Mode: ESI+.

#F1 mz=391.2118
(81.070,22.7) C6H9+
(95.085,19.1) C7H11+
(109.101,21.1) C8H13+
(121.101,21.3) C9H13+
(123.080,18.3) C8H11O+
(133.101,21.3) C10H13+
(157.101,21.1) C12H13+
(159.117,19.3) C12H15+
(165.091,18.1) C10H13O2+
(167.070,18.0) C9H11O3+
(225.127,19.3) C16H17O+
(229.122,18.5) C15H17O2+
(239.142,18.0) C17H19O+
(253.122,21.4)
(271.169,20.2) C18H23O2+
(281.154,22.8) C19H21O2+
(285.148,20.5) C18H21O3+
(299.164,32.7) C19H23O3+ loss of C3H8O3
(313.179,29.6) C20H25O3+ loss of C2H6O3
(317.174,18.2) C19H25O4+ loss of C3H6O2
(327.159,18.1) C20H23O4+ loss of C2H8O2
(331.153,18.3) C19H23O5+ loss of C3H8O
(331.190,27.1) C20H27O4+ loss of C2H4O2
(341.174,27.7) C21H25O4+ loss of CH6O2
(359.185,43.9) C21H27O5+ loss of CH4O
(359.221,18.1)
(373.200,32.5) C22H29O5+ loss of H2O
(391.211,100.0) C22H31O6+ (precursor)
Ion formula C22H31O6+; adduct and structure open. Confidence 1.00. RT = 9.4 min

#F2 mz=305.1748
(93.070,21.1) C7H9+
(95.085,26.8) C7H11+
(107.085,25.2) C8H11+
(109.101,23.9) C8H13+
(119.085,31.9) C9H11+
(121.101,27.1) C9H13+
(133.101,20.3) C10H13+
(137.096,19.5) C9H13O+
(145.101,22.9) C11H13+
(157.101,28.7) C12H13+
(161.096,20.9) C11H13O+
(171.117,33.3) C13H15+
(175.112,22.4) C12H15O+
(185.096,24.7) C13H13O+
(185.132,31.3) C14H17+
(199.112,22.7) C14H15O+
(203.106,22.6) C13H15O2+
(213.127,24.0) C15H17O+ loss of C3H8O3
(227.143,23.0) C16H19O+ loss of C2H6O3
(231.101,21.7) C14H15O3+ loss of C4H10O
(231.138,34.3) C15H19O2+ loss of C3H6O2
(245.117,29.3) C15H17O3+ loss of C3H8O
(245.153,53.1) C16H21O2+ loss of C2H4O2
(259.169,22.5) C17H23O2+ loss of CH2O2
(273.148,33.7) C17H21O3+ loss of CH4O
(287.164,30.6) C18H23O3+ loss of H2O
(287.200,27.7)
(305.174,100.0) C18H25O4+ (precursor)
Ion formula C18H25O4+; adduct and structure open. Confidence 1.00. RT = 9.4 min

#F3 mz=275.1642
(67.054,10.6) C5H7+
(79.054,6.4) C6H7+
(81.070,14.4) C6H9+
(93.070,7.3) C7H9+
(105.070,6.7) C8H9+
(107.049,7.9) C7H7O+
(107.085,6.8) C8H11+
(119.085,8.4) C9H11+
(123.117,10.8) C9H15+
(125.059,26.2) C7H9O2+
(131.085,8.1) C10H11+
(133.101,9.6) C10H13+
(145.101,9.1) C11H13+
(149.059,76.5) C9H9O2+
(159.117,8.2) C12H15+
(169.101,6.5) C13H13+
(173.096,9.1) C12H13O+
(177.091,6.6) C11H13O2+ loss of C6H10O
(187.111,10.8) C13H15O+ loss of C4H8O2
(201.091,6.9) C13H13O2+ loss of C4H10O
(201.127,9.9) C14H17O+ loss of C3H6O2
(215.106,13.3) C14H15O2+ loss of C3H8O
(215.143,10.9) C15H19O+ loss of C2H4O2
(229.158,10.7) C16H21O+ loss of CH2O2
(243.138,6.8) C16H19O2+ loss of CH4O
(247.169,17.9) C16H23O2+ loss of CO
(257.153,8.2) C17H21O2+ loss of H2O
(275.164,100.0) C17H23O3+ (precursor)
Ion formula C17H23O3+; adduct and structure open. Confidence 1.00. RT = 9.4 min

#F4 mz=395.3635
(81.070,3.5) C6H9+
(93.070,3.0) C7H9+
(95.085,4.1) C7H11+
(107.085,4.1) C8H11+
(109.101,3.3) C8H13+
(119.085,3.9) C9H11+
(121.101,2.8) C9H13+
(123.080,3.1) C8H11O+
(123.117,2.3) C9H15+
(133.101,2.7) C10H13+
(135.080,2.3) C9H11O+
(137.096,2.9) C9H13O+
(145.101,2.4) C11H13+
(149.096,2.6) C10H13O+
(165.091,2.5) C10H13O2+
(173.096,2.5) C12H13O+
(187.112,2.8) C13H15O+
(197.201,38.5) C12H25N2+
(198.185,2.9) C12H24NO+
(215.106,2.7)
(229.122,2.6)
(243.138,2.6)
(303.159,2.7)
(335.164,4.5)
(363.180,2.5)
(377.174,2.7)
(377.352,32.3) C24H45N2O+ loss of H2O
(395.363,100.0) C24H47N2O2+ (precursor)
Tentative composition C24H47N2O2+. Confidence 0.87. RT = 9.4 min

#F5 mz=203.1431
(67.054,8.2) C5H7+
(81.070,11.0) C6H9+
(91.054,11.8) C7H7+
(93.070,10.2) C7H9+
(95.085,11.1) C7H11+
(105.070,18.3) C8H9+ loss of C6H10O
(107.085,7.9) C8H11+ loss of C6H8O
(117.070,5.4) C9H9+ loss of C5H10O
(119.085,20.5) C9H11+ loss of C5H8O
(121.101,6.5) C9H13+ loss of C5H6O
(123.080,8.1) C8H11O+ loss of C6H8
(128.062,5.8) C10H8+•
(129.070,15.1) C10H9+ loss of C4H10O
(131.085,6.8) C10H11+ loss of C4H8O
(133.101,16.8) C10H13+ loss of C4H6O
(142.078,5.2) C11H10+•
(143.085,21.4) C11H11+ loss of C3H8O
(145.101,6.5) C11H13+ loss of C3H6O
(147.080,11.3) C10H11O+ loss of C4H8
(147.117,13.6) C11H15+ loss of C3H4O
(157.101,13.4) C12H13+ loss of C2H6O
(159.117,9.9) C12H15+ loss of C2H4O
(161.096,11.4) C11H13O+ loss of C3H6
(161.132,7.0) C12H17+ loss of C2H2O
(175.111,12.5) C12H15O+ loss of C2H4
(175.148,9.5) C13H19+ loss of CO
(185.132,35.1) C14H17+ loss of H2O
(203.143,100.0) C14H19O+ (precursor)
Ion formula C14H19O+; adduct and structure open. Confidence 1.00. RT = 9.4 min

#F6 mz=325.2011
(67.054,12.6) C5H7+
(69.070,11.9) C5H9+
(79.054,12.3) C6H7+
(81.070,22.1) C6H9+
(93.070,14.9) C7H9+
(95.085,18.3) C7H11+
(107.085,17.0) C8H11+
(109.064,12.1) C7H9O+
(109.101,14.0) C8H13+
(119.085,16.3) C9H11+
(121.101,17.2) C9H13+
(123.116,12.9) C9H15+
(125.059,14.5) C7H9O2+
(133.101,13.8) C10H13+
(145.101,13.9) C11H13+
(149.059,24.8) C9H9O2+
(167.070,13.2) C9H11O3+
(195.116,12.6) C15H15+
(209.132,12.7) C16H17+
(237.127,13.3) C17H17O+ loss of CH12O4
(247.169,23.4) C16H23O2+ loss of C2H6O3
(251.143,17.7)
(265.122,20.6)
(265.158,22.1)
(275.164,100.0) C17H23O3+ loss of CH6O2
(293.174,15.6) C17H25O4+ loss of CH4O
(307.169,12.8)
(325.199,16.3) C18H29O5+ (precursor)
Ion formula C18H29O5+; adduct and structure open. Confidence 0.99. RT = 9.4 min

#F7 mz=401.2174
(83.049,6.8) C5H7O+
(101.059,19.7) C5H9O2+
(109.101,2.3)
(111.044,52.2) C6H7O2+
(129.054,30.5) C6H9O3+
(137.096,3.4)
(147.065,8.2) C6H11O4+
(165.091,3.6)
(183.101,12.6) C10H15O3+
(201.112,100.0) C10H17O4+
(255.159,8.2) C14H23O4+
(273.169,7.5) C14H25O5+
(341.175,2.8)
(369.170,2.6)
(369.206,2.4)
(401.217,79.8) C20H33O8+ (precursor)
Ion formula C20H33O8+; adduct and structure open. Likely class: Carboxylic acids and derivatives. Confidence 1.00. RT = 9.3 min

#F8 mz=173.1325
(55.018,4.1)
(55.054,10.3) C4H7+
(67.054,11.2) C5H7+
(69.070,7.9) C5H9+
(79.054,13.8) C6H7+ loss of C7H10
(81.070,20.2) C6H9+ loss of C7H8
(91.054,67.2) C7H7+ loss of C6H10
(93.070,15.7) C7H9+ loss of C6H8
(95.085,13.5) C7H11+ loss of C6H6
(103.054,2.8)
(105.070,60.8) C8H9+ loss of C5H8
(107.085,10.9) C8H11+ loss of C5H6
(115.054,3.4)
(117.070,11.2) C9H9+ loss of C4H8
(119.049,3.0)
(119.085,100.0) C9H11+ loss of C4H6
(121.101,3.0)
(129.070,9.9) C10H9+ loss of C3H8
(131.085,13.5) C10H11+ loss of C3H6
(133.065,7.1)
(133.101,69.5) C10H13+ loss of C3H4
(142.077,9.5)
(145.065,4.1)
(145.101,4.9) C11H13+ loss of C2H4
(147.080,15.2)
(147.117,30.1) C11H15+ loss of C2H2
(157.101,12.0) C12H13+ loss of CH4
(160.088,9.0)
Ion formula C13H17+; adduct and structure open. Confidence 1.00. RT = 9.3 min

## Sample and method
Acquired on: Orbitrap Fusion Lumos
Method: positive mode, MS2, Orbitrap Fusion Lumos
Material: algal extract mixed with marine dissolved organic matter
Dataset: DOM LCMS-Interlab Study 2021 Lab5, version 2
